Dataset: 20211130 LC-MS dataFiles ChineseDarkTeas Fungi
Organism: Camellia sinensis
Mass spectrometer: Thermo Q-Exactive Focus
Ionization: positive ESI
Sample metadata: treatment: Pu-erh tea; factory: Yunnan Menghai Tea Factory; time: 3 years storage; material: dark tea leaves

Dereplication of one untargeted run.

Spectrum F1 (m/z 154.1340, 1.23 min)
• 56.8968 6
• 60.0812 10 "C3H10N+ (loss of C5H6N2)"
• 73.0855 6
• 95.0606 100 "C5H7N2+ (loss of C3H9N)"
• 97.8796 7
• 154.1341 95 "C8H16N3+ precursor"
Call: Ion formula C8H16N3+; adduct and structure open. Possibly formed in the source. Estimated probability 0.99.

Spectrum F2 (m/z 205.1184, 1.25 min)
• 57.9846 4
• 84.0810 100 "C5H10N+ (loss of C3H7NO4)"
• 114.0913 9 "C6H12NO+ (loss of C2H5NO3)"
• 130.0865 21 "C6H12NO2+ (loss of C2H5NO2)"
• 142.0864 80 "C7H12NO2+ (loss of CH5NO2)"
• 188.0917 32 "C8H14NO4+ (loss of NH3)"
• 198.1782 5
• 205.1185 50 "C8H17N2O4+ precursor"
Call: Ion formula C8H17N2O4+; adduct and structure open. Class: Carboxylic acids and derivatives. Estimated probability 1.00.

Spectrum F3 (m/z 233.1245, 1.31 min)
• 60.0560 27
• 70.0653 15 "C4H8N+ (loss of C4H9N3O4)"
• 71.0494 6
• 72.0812 3 "C4H10N+ (loss of C4H7N3O4)"
• 82.0653 3
• 83.9147 3
• 84.0811 12 "C5H10N+ (loss of C3H7N3O4)"
• 96.0244 3
• 100.0760 7 "C5H10NO+ (loss of C3H7N3O3)"
• 128.0708 41 "C6H10NO2+ (loss of C2H7N3O2)"
• 130.0977 17 "C5H12N3O+ (loss of C3H5NO3)"
• 174.0761 5 "C7H12NO4+ (loss of CH5N3)"
• 216.0978 4 "C8H14N3O4+ (loss of NH3)"
• 233.1249 100 "C8H17N4O4+ precursor"
Call: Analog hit: Octopine | CC(NC(CCCN=C(N)N)C(=O)O)C(=O)O | [M+H]+ | delta -14.0157 | -CH2. Likely C8H16N4O4, observed as [M+H]+. Treat the relationship as a lead only.

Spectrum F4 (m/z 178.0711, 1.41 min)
• 56.0498 17 "C3H6N+ (loss of C3H6O5)"
• 58.0656 29 "C3H8N+ (loss of C3H4O5)"
• 68.0496 10 "C4H6N+ (loss of C2H6O5)"
• 86.0602 82 "C4H8NO+ (loss of C2H4O4)"
• 88.0393 8 "C3H6NO2+ (loss of C3H6O3)"
• 102.0553 10 "C4H8NO2+ (loss of C2H4O3)"
• 114.0552 22 "C5H8NO2+ (loss of CH2O2 + H2O)"
• 118.9208 7
• 132.0657 100 "C5H10NO3+ (loss of CH2O2)"
• 136.9313 26
• 154.9417 26
• 160.0606 8 "C6H10NO4+ (loss of H2O)"
• 172.9524 43
• 178.0707 32 "C6H12NO5+ precursor"
Call: Likely formula C6H11NO5 ([M+H]+, ion C6H12NO5+). Class: Carboxylic acids and derivatives. Estimated probability 0.99.
Possible structures for C6H11NO5 [M+H]+ (probability): 2-(carboxymethylamino)-3-hydroxybutanoic acid, CC(O)C(NCC(=O)O)C(=O)O, p=45%; CC(NC(CO)C(=O)O)C(=O)O (in silico), p=4%; N-(2-hydroxyethyl)iminodiacetic acid, O=C(O)CN(CCO)CC(=O)O, p=3%; something else, p=48%

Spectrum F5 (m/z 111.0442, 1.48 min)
• 55.0182 11 "C3H3O+ (loss of C3H4O)"
• 55.0547 46 "C4H7+ (loss of C2O2)"
• 56.9652 7
• 65.0389 16 "C5H5+ (loss of CH2O2)"
• 67.0545 27 "C5H7+ (loss of CO2)"
• 69.0337 13 "C4H5O+ (loss of C2H2O)"
• 79.0180 4 "C5H3O+ (loss of CH4O)"
• 83.0493 100 "C5H7O+ (loss of CO)"
• 93.0337 5 "C6H5O+ (loss of H2O)"
• 111.0442 38 "C6H7O2+ precursor"
Call: Ion formula C6H7O2+; adduct and structure open. Possibly formed in the source. Estimated probability 1.00.

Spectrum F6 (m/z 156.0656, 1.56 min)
• 110.0606 15 "C6H8NO+ (loss of CH2O2)"
• 128.0346 6 "C5H6NO3+ (loss of C2H4)"
• 138.0552 97 "C7H8NO2+ (loss of H2O)"
• 156.0657 100 "C7H10NO3+ precursor"
Call: Ion formula C7H10NO3+; adduct and structure open. Estimated probability 1.00.

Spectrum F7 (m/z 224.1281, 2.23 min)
• 58.0655 4 "C3H8N+ (loss of C9H10O3)"
• 79.0544 11 "C6H7+ (loss of C6H11NO3)"
• 91.0543 13 "C7H7+ (loss of C5H11NO3)"
• 93.0701 29 "C7H9+ (loss of C5H9NO3)"
• 95.0492 2 "C6H7O+ (loss of C6H11NO2)"
• 103.0546 2 "C8H7+ (loss of C4H11NO3)"
• 114.9497 2
• 121.0649 4 "C8H9O+ (loss of C4H9NO2)"
• 132.9591 3
• 155.9746 2
• 165.0554 13 "C9H9O3+ (loss of C3H9N)"
• 177.9563 2
• 200.9730 9
• 224.1284 100 "C12H18NO3+ precursor"
Call: Ion formula C12H18NO3+; adduct and structure open. Estimated probability 1.00.
Possible structures for C12H18NO3 [M]+ (probability): tyrosine betaine, C[N+](C)(C)C(Cc1ccc(O)cc1)C(=O)O, p=10%; C[N+](C)(C)CC(OC(=O)O)c1ccccc1 (in silico), p=5%; something else, p=85%

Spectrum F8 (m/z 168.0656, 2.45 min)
• 84.9598 5
• 112.0395 74 "C5H6NO2+ (loss of C3H4O)"
• 140.0344 100 "C6H6NO3+ (loss of C2H4)"
• 144.9978 4
• 168.0657 81 "C8H10NO3+ precursor"
Call: Likely formula C8H9NO3 ([M+H]+, ion C8H10NO3+). Class: Pyridines and derivatives. Estimated probability 0.93.

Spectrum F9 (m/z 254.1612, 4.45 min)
• 65.9325 6
• 70.0654 13 "C4H8N+ (loss of C7H12N4O2)"
• 77.0454 7
• 98.0601 10 "C5H8NO+ (loss of C6H12N4O)"
• 159.0177 6
• 167.1180 14 "C9H15N2O+ (loss of C2H5N3O)"
• 190.9699 6
• 195.1129 46 "C10H15N2O2+ (loss of CH5N3)"
• 254.1614 100 "C11H20N5O2+ precursor"
Call: Likely formula C11H19N5O2 ([M+H]+, ion C11H20N5O2+). Class: Carboxylic acids and derivatives. Estimated probability 0.95.
Possible structures for C11H19N5O2 [M+H]+ (probability): Verpacamide A, NC(N)=NCCCC1NC(=O)C2CCCN2C1=O, p=48%; something else, p=52%

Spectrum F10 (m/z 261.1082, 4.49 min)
• 84.0446 50 "C4H6NO+ (loss of C6H11NO5)"
• 112.0759 100 "C6H10NO+ (loss of C4H7NO5)"
• 129.1024 11 "C6H13N2O+ (loss of C4H4O5)"
• 130.0503 17 "C5H8NO3+ (loss of C5H9NO3)"
• 198.0395 4 "C8H8NO5+ (loss of C2H9NO)"
• 215.1033 35 "C9H15N2O4+ (loss of CH2O2)"
• 243.0976 16 "C10H15N2O5+ (loss of H2O)"
• 261.1089 23 "C10H17N2O6+ precursor"
Call: Likely formula C10H16N2O6 ([M+H]+, ion C10H17N2O6+). Class: Carboxylic acids and derivatives. Estimated probability 0.96.

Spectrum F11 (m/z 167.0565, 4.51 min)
• 55.0296 2 "C2H3N2+ (loss of C4H4N2O2)"
• 69.0450 3 "C3H5N2+ (loss of C3H2N2O2)"
• 84.9598 12
• 96.0558 3 "C4H6N3+ (loss of C2HNO2)"
• 124.0508 51 "C5H6N3O+ (loss of HNCO)"
• 142.0614 9
• 150.0302 7 "C6H4N3O2+ (loss of NH3)"
• 167.0566 100 "C6H7N4O2+ precursor"
Call: Likely formula C6H6N4O2 ([M+H]+, ion C6H7N4O2+). Class: Imidazopyrimidines. Estimated probability 0.99.
Possible structures for C6H6N4O2 [M+H]+ (probability): 7-methylxanthine, Cn1cnc2nc(O)nc(O)c21, p=26%; 8-Methylxanthine, Cc1nc2[nH]c(=O)[nH]c(=O)c2[nH]1, p=9%; 9-Methylxanthine, Cn1cnc2c(=O)[nH]c(=O)[nH]c21, p=5%; 5-amino-3-methylimidazo[4,5-d][1,3]oxazin-7-one, Cn1cnc2c(=O)oc(N)nc21, p=3%; something else, p=57%

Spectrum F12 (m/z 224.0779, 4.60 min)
• 93.0699 5
• 153.0409 17 "C5H5N4O2+ (loss of C3H5NO)"
• 159.9694 4
• 178.0727 100 "C7H8N5O+ (loss of CH2O2)"
• 179.0565 12 "C7H7N4O2+ (loss of CH3NO)"
• 200.9720 6
• 224.0781 71 "C8H10N5O3+ precursor"
Call: Likely formula C8H9N5O3 ([M+H]+, ion C8H10N5O3+). Estimated probability 0.96.
Possible structures for C8H9N5O3 [M+H]+ (probability): 2-[(6-oxo-1,7-dihydropurin-2-yl)amino]propanoic acid, CC(Nc1nc2nc[nH]c2c(=O)[nH]1)C(=O)O, p=49%; N2-Carboxyethyl-guanine, O=C(O)CCNc1nc2nc[nH]c2c(=O)[nH]1, p=8%; something else, p=43%

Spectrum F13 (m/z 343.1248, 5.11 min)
• 124.0507 21 "C5H6N3O+"
• 181.0722 100 "C7H9N4O2+ (loss of C6H10O5)"
• 343.1249 14 "C13H19N4O7+ precursor"
Call: Likely formula C13H18N4O7 ([M+H]+, ion C13H19N4O7+). Estimated probability 0.98.
Possible structures for C13H18N4O7 [M+H]+ (probability): Cn1c(=O)c2c(ncn2C2OC(CO)C(O)C(O)C2O)n(C)c1=O, p=9%; Cn1c(=O)c2ncn(C3OC(C(O)CO)C(O)C3O)c2n(C)c1=O, p=5%; Cn1cnc2c1c(=O)n(C1OC(CO)C(O)C(O)C1O)c(=O)n2C (in silico), p=4%; something else, p=82%

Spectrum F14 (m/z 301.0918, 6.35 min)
• 85.0285 7 "C4H5O2+"
• 93.0336 7 "C6H5O+"
• 135.0442 11 "C8H7O2+ (loss of C5H10O6)"
• 139.0390 48 "C7H7O3+ (loss of C6H10O5)"
• 151.0393 53 "C8H7O3+ (loss of C5H10O5)"
• 163.0394 7 "C9H7O3+ (loss of C4H10O5)"
• 177.0548 11 "C10H9O3+ (loss of C3H8O5)"
• 181.0494 57 "C9H9O4+ (loss of C4H8O4)"
• 205.0504 77 "C11H9O4+ (loss of C2H8O4)"
• 235.0605 46 "C12H11O5+ (loss of CH6O3)"
• 247.0606 38 "C13H11O5+ (loss of 3 H2O)"
• 265.0709 19 "C13H13O6+ (loss of 2 H2O)"
• 283.0818 21 "C13H15O7+ (loss of H2O)"
• 301.0920 100 "C13H17O8+ precursor"
Call: Ion formula C13H17O8+; adduct and structure open. Estimated probability 1.00.

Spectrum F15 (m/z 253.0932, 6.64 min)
• 69.0450 6 "C3H5N2+ (loss of C7H8N2O4)"
• 122.0717 7 "C6H8N3+ (loss of C4H5NO4)"
• 150.0663 28 "C7H8N3O+ (loss of C3H5NO3)"
• 207.0879 52 "C9H11N4O2+ (loss of CH2O2)"
• 253.0935 100 "C10H13N4O4+ precursor"
Call: Likely formula C10H12N4O4 ([M+H]+, ion C10H13N4O4+). Class: Imidazopyrimidines. Estimated probability 1.00.
Possible structures for C10H12N4O4 [M+H]+ (probability): 2-(1,3,7-trimethyl-2,6-dioxopurin-8-yl)acetic acid, Cn1c(=O)c2c(nc(CC(=O)O)n2C)n(C)c1=O, p=19%; CC(C(=O)O)c1nc2c([nH]1)c(=O)n(C)c(=O)n2C (in silico), p=10%; 2-(1,3,9-trimethyl-2,6-dioxopurin-8-yl)acetic acid, Cn1c(=O)c2nc(CC(=O)O)n(C)c2n(C)c1=O, p=4%; something else, p=67%

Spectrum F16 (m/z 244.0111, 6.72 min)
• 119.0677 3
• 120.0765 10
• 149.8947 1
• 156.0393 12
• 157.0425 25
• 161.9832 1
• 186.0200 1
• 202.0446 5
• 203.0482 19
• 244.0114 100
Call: Unassigned.

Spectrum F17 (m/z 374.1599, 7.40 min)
• 123.0441 18 "C7H7O2+"
• 147.0440 3 "C9H7O2+"
• 150.0917 18 "C9H12NO+"
• 151.0389 7 "C8H7O3+"
• 175.0755 6 "C11H11O2+ (loss of C9H13NO4)"
• 177.0908 7 "C11H13O2+ (loss of C9H11NO4)"
• 179.0701 2 "C10H11O3+ (loss of C10H13NO3)"
• 204.1026 5 "C12H14NO2+ (loss of C8H10O4)"
• 222.1125 35 "C12H16NO3+ (loss of C8H8O3)"
• 268.9431 2
• 356.1512 12
• 374.1600 100 "C20H24NO6+ precursor"
Call: Likely formula C20H23NO6 ([M+H]+, ion C20H24NO6+). Class: Flavonoids. Estimated probability 0.96.
Possible structures for C20H23NO6 [M+H]+ (probability): Oc1ccc(C2Oc3cc(O)c(C4CCCCN4)c(O)c3CC2O)cc1O (in silico), p=8%; Oc1ccc(C2Oc3c(c(O)cc(O)c3C3CCCCN3)CC2O)cc1O (in silico), p=4%; something else, p=88%

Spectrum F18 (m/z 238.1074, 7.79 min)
• 66.9259 2
• 72.0446 7 "C3H6NO+ (loss of C9H10O3)"
• 78.9787 2
• 119.0493 3 "C8H7O+ (loss of C4H9NO3)"
• 139.0393 6 "C7H7O3+ (loss of C5H9NO)"
• 147.0439 16 "C9H7O2+ (loss of C3H9NO2)"
• 165.0548 4 "C9H9O3+ (loss of C3H7NO)"
• 167.0702 3 "C9H11O3+ (loss of C3H5NO)"
• 175.0395 13 "C10H7O3+ (loss of C2H9NO)"
• 193.0476 2
• 238.1075 100 "C12H16NO4+ precursor"
Call: Ion formula C12H16NO4+; adduct and structure open. Estimated probability 0.99.

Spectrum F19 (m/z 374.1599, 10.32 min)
• 83.0126 2 "C4H3O2+"
• 95.0857 3 "C7H11+"
• 123.0443 24 "C7H7O2+"
• 150.0914 21 "C9H12NO+"
• 151.0391 4 "C8H7O3+"
• 163.0390 3 "C9H7O3+"
• 175.0755 4 "C11H11O2+ (loss of C9H13NO4)"
• 177.0911 10 "C11H13O2+ (loss of C9H11NO4)"
• 179.0710 3 "C10H11O3+ (loss of C10H13NO3)"
• 204.1028 3 "C12H14NO2+ (loss of C8H10O4)"
• 205.0857 2 "C12H13O3+ (loss of C8H11NO3)"
• 222.1128 43 "C12H16NO3+ (loss of C8H8O3)"
• 356.1488 12 "C20H22NO5+ (loss of H2O)"
• 374.1605 100 "C20H24NO6+ precursor"
Call: Likely formula C20H23NO6 ([M+H]+, ion C20H24NO6+). Class: Flavonoids. Estimated probability 0.96.
Possible structures for C20H23NO6 [M+H]+ (probability): Oc1ccc(C2Oc3cc(O)c(C4CCCCN4)c(O)c3CC2O)cc1O (in silico), p=8%; Oc1ccc(C2Oc3c(c(O)cc(O)c3C3CCCCN3)CC2O)cc1O (in silico), p=4%; something else, p=88%

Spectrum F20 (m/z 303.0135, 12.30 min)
• 137.0240 2
• 153.0181 5
• 173.0238 5
• 191.0339 2
• 201.0188 8
• 213.0174 2
• 229.0131 6
• 229.0502 6
• 247.0231 8
• 257.0078 13
• 257.0458 2
• 275.0187 4 "C13H7O7+ (loss of CO)"
• 285.0048 2
• 303.0138 100 "C14H7O8+ precursor"
Call: Likely formula C14H6O8 ([M+H]+, ion C14H7O8+). Class: Tannins. Estimated probability 0.99.
Possible structures for C14H6O8 [M+H]+ (probability): Ellagic acid, O=c1oc2c(O)c(O)cc3c(=O)oc4c(O)c(O)cc1c4c23, p=30%; O=c1oc2c(O)cc3c(O)c(=O)oc4c(O)cc(c1O)c2c34, p=6%; O=c1oc2cc(O)c(O)c3c(=O)oc4cc(O)c(O)c1c4c23, p=5%; O=c1oc2cc(O)c(O)c3c(=O)oc4c(O)c(O)cc1c4c23 (in silico), p=3%; something else, p=56%

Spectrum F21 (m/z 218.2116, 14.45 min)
• 57.0703 5 "C4H9+ (loss of C8H19NO2)"
• 66.0399 1
• 70.0654 10 "C4H8N+ (loss of C8H20O2)"
• 71.0858 2 "C5H11+ (loss of C7H17NO2)"
• 88.0759 11 "C4H10NO+ (loss of C8H18O)"
• 102.0913 2 "C5H12NO+ (loss of C7H16O)"
• 106.0864 3 "C4H12NO2+ (loss of C8H16)"
• 200.2012 3 "C12H26NO+ (loss of H2O)"
• 218.2117 100 "C12H28NO2+ precursor"
Call: Ion formula C12H28NO2+; adduct and structure open. Class: Organonitrogen compounds. Estimated probability 1.00.

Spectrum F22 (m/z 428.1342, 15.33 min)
• 123.0440 12 "C7H7O2+"
• 147.0442 10 "C9H7O2+"
• 152.0523 2
• 175.0390 17 "C10H7O3+"
• 203.0340 55 "C11H7O4+"
• 215.0337 4 "C12H7O4+"
• 221.0396 3
• 231.0278 3
• 263.0120 2
• 276.0876 29 "C14H14NO5+ (loss of C8H8O3)"
• 288.0873 10 "C15H14NO5+ (loss of C7H8O3)"
• 357.2003 2
• 421.5161 3
• 428.1350 100 "C22H22NO8+ precursor"
Call: Ion formula C22H22NO8+; adduct and structure open. Estimated probability 0.98.

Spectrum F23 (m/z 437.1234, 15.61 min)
• 111.0442 7 "C6H7O2+"
• 119.0495 12 "C8H7O+"
• 121.0284 8 "C7H5O2+"
• 123.0442 75 "C7H7O2+"
• 135.0440 10 "C8H7O2+"
• 139.0392 83 "C7H7O3+"
• 147.0446 44 "C9H7O2+"
• 163.0394 22 "C9H7O3+"
• 191.0340 74 "C10H7O4+"
• 207.1519 7
• 285.0755 32 "C16H13O5+ (loss of C8H8O3)"
• 343.0823 100 "C18H15O7+ (loss of C6H6O)"
• 395.1139 13 "C22H19O7+ (loss of C2H2O)"
• 437.1240 73 "C24H21O8+ precursor"
Call: Ion formula C24H21O8+; adduct and structure open. Class: Flavonoids. Estimated probability 1.00.

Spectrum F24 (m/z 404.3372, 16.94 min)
• 55.0547 8 "C4H7+"
• 58.0655 4
• 69.0702 8 "C5H9+"
• 70.0653 17
• 74.0602 7
• 76.9053 5
• 88.0759 100
• 106.0862 8
• 186.1854 96 "C11H24NO+"
• 200.2007 9 "C12H26NO+"
• 244.1893 5
• 246.2064 36 "C13H28NO3+ (loss of C9H18O2)"
• 262.2010 52 "C13H28NO4+ (loss of C9H18O)"
• 404.3368 51 "C22H46NO5+ precursor"
Call: Level 4: C22H46NO5+.

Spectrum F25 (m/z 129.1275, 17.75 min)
• 55.0546 29 "C4H7+ (loss of C4H10O)"
• 57.0703 28 "C4H9+ (loss of C4H8O)"
• 59.0496 10 "C3H7O+ (loss of C5H10)"
• 69.0701 100 "C5H9+ (loss of C3H8O)"
• 71.0859 5 "C5H11+ (loss of C3H6O)"
• 73.0649 37 "C4H9O+ (loss of C4H8)"
• 85.1015 6 "C6H13+ (loss of C2H4O)"
• 111.1168 26 "C8H15+ (loss of H2O)"
• 112.0211 5
• 124.0843 5
Call: Ion formula C8H17O+; adduct and structure open. Estimated probability 1.00.

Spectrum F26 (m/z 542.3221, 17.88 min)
• 65.0158 2
• 67.0546 3 "C5H7+"
• 81.0701 3 "C6H9+"
• 86.0966 10 "C5H12N+"
• 104.1072 45 "C5H14NO+"
• 109.9778 2
• 146.9821 2 "C2H5NaO4P+"
• 207.7961 2
• 248.7340 2
• 307.9059 2
• 348.0639 2
• 414.7134 3
• 483.2489 40 "C23H41NaO7P+ (loss of C3H9N)"
• 542.3225 100 "C26H50NNaO7P+ precursor"
Call: Likely formula C26H50NO7P ([M+Na]+, ion C26H50NNaO7P+). Class: Glycerophospholipids. Estimated probability 0.97.

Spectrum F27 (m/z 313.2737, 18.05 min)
• 57.0339 4 "C3H5O+"
• 57.0703 13 "C4H9+"
• 62.9455 2
• 67.0546 3 "C5H7+"
• 71.0858 13 "C5H11+"
• 87.0544 3
• 109.1012 4 "C8H13+"
• 185.7845 3
• 313.2742 100 "C19H37O3+ precursor"
Call: Ion formula C19H37O3+; adduct and structure open. Class: Glycerolipids. Estimated probability 1.00.

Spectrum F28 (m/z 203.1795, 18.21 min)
• 91.0546 2 "C7H7+ (loss of C8H16)"
• 105.0701 6 "C8H9+ (loss of C7H14)"
• 119.0859 14 "C9H11+ (loss of C6H12)"
• 131.0859 5 "C10H11+ (loss of C5H12)"
• 133.1013 9 "C10H13+ (loss of C5H10)"
• 145.1013 9 "C11H13+ (loss of C4H10)"
• 147.1170 35 "C11H15+ (loss of C4H8)"
• 157.1016 3
• 159.1172 10 "C12H15+ (loss of C3H8)"
• 161.1320 2 "C12H17+ (loss of C3H6)"
• 173.1327 10 "C13H17+ (loss of C2H6)"
• 175.1486 7 "C13H19+ (loss of C2H4)"
• 201.1638 5
• 203.1798 100 "C15H23+ precursor"
Call: Ion formula C15H23+; adduct and structure open. Estimated probability 1.00.

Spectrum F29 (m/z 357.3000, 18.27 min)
• 55.0547 33 "C4H7+"
• 67.0545 27 "C5H7+"
• 69.0701 34 "C5H9+"
• 79.0543 14 "C6H7+"
• 81.0702 28 "C6H9+"
• 83.0857 12 "C6H11+"
• 93.0701 26 "C7H9+"
• 95.0856 32 "C7H11+"
• 121.1013 31 "C9H13+"
• 247.2423 53 "C18H31+ (loss of C3H10O4)"
• 265.2527 100 "C18H33O+ (loss of C3H8O3)"
• 283.2639 13 "C18H35O2+ (loss of C3H6O2)"
• 339.2889 71
• 357.2993 27 "C21H41O4+ precursor"
Call: C21H40O4, seen as [M+H]+: MG 18:1. (monoacylglycerol)

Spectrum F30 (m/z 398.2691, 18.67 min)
• 119.0855 16 "C9H11+"
• 349.2167 100 "C24H29O2+ (loss of CH7NO)"
• 398.2687 19 "C25H36NO3+ precursor"
Call: Ion formula C25H36NO3+; adduct and structure open. Estimated probability 1.00.

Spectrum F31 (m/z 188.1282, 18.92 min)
• 55.0547 90 "C4H7+ (loss of C5H11NO3)"
• 55.9476 6
• 57.0703 15 "C4H9+ (loss of C5H9NO3)"
• 59.0491 7 "C3H7O+ (loss of C6H11NO2)"
• 81.0701 7 "C6H9+ (loss of C3H9NO3)"
• 83.0857 35 "C6H11+ (loss of C3H7NO3)"
• 97.1014 77 "C7H13+ (loss of C2H5NO3)"
• 107.0856 10 "C8H11+ (loss of CH7NO3)"
• 125.0964 100 "C8H13O+ (loss of CH5NO2)"
• 142.1228 26 "C8H16NO+ (loss of CH2O2)"
Call: Likely formula C9H17NO3 ([M+H]+, ion C9H18NO3+). Estimated probability 0.91.

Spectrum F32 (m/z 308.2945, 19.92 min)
• 55.0546 11 "C4H7+"
• 57.0705 3 "C4H9+"
• 67.0546 4 "C5H7+"
• 69.0702 6 "C5H9+"
• 72.0445 10 "C3H6NO+"
• 81.0701 5 "C6H9+"
• 114.0918 4 "C6H12NO+ (loss of C14H26)"
• 142.1222 4 "C8H16NO+ (loss of C12H22)"
• 156.1395 3 "C9H18NO+ (loss of C11H20)"
• 200.1701 3
• 245.2271 4 "C18H29+ (loss of C2H9NO)"
• 308.2951 100 "C20H38NO+ precursor"
Call: Ion formula C20H38NO+; adduct and structure open. Estimated probability 0.99.

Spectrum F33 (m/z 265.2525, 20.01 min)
• 55.0546 9 "C4H7+"
• 67.0545 8 "C5H7+ (loss of C13H26O)"
• 69.0701 27 "C5H9+ (loss of C13H24O)"
• 79.0541 5 "C6H7+ (loss of C12H26O)"
• 81.0700 18 "C6H9+ (loss of C12H24O)"
• 83.0856 19 "C6H11+ (loss of C12H22O)"
• 95.0855 8 "C7H11+ (loss of C11H22O)"
• 97.1014 11 "C7H13+ (loss of C11H20O)"
• 109.1018 5 "C8H13+ (loss of C10H20O)"
• 111.1174 6 "C8H15+ (loss of C10H18O)"
• 135.1166 9 "C10H15+ (loss of C8H18O)"
• 173.1355 5
• 247.2420 24 "C18H31+ (loss of H2O)"
• 265.2529 100 "C18H33O+ precursor"
Call: Ion formula C18H33O+; adduct and structure open. Class: Fatty Acyls. Estimated probability 1.00.
